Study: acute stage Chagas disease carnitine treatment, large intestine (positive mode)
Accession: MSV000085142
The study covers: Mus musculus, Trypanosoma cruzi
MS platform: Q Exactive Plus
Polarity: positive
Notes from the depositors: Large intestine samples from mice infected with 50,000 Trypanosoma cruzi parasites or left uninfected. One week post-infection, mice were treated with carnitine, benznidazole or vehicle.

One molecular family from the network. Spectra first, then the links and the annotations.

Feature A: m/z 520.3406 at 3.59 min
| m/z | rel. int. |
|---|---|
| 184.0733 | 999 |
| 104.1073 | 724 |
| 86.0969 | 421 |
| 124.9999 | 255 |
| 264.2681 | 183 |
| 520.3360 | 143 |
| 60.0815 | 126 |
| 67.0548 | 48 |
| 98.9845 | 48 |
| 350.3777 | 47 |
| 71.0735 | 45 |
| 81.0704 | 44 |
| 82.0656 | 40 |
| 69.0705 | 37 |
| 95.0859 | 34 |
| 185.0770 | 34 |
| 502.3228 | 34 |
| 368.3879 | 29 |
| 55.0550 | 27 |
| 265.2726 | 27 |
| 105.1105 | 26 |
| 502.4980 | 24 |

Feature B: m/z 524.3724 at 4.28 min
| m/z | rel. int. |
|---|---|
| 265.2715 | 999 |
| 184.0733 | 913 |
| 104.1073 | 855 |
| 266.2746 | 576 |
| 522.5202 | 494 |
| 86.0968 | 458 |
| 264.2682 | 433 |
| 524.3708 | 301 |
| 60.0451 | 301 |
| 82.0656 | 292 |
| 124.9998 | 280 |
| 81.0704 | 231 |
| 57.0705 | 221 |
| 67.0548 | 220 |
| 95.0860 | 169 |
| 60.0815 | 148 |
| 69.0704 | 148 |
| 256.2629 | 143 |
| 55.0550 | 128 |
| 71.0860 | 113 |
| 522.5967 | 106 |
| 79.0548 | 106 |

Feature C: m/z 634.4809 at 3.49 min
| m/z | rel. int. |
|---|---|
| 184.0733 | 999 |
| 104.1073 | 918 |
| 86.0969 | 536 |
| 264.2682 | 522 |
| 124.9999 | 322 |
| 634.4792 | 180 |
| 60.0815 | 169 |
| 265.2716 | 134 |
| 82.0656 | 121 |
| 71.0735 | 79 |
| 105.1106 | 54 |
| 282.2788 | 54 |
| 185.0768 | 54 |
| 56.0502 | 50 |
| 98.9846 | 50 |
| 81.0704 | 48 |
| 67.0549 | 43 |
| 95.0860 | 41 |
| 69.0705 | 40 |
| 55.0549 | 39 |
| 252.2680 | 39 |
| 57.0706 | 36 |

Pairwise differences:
C = A +C8H18 (114.1403)
C = B +C8H14 (110.1085)

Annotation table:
C: C34H69NO7P+; most likely C34H68NO7P as [M+H]+. No structure assigned. Class: Glycerophospholipids.
A: lysophosphatidylcholine; LPC 18:2; C26H50NO7P; [M+H]+.
B: Fragments are those of a lysophosphatidylcholine. Mass fits LPC 18:0, C26H54NO7P, as [M+H]+.
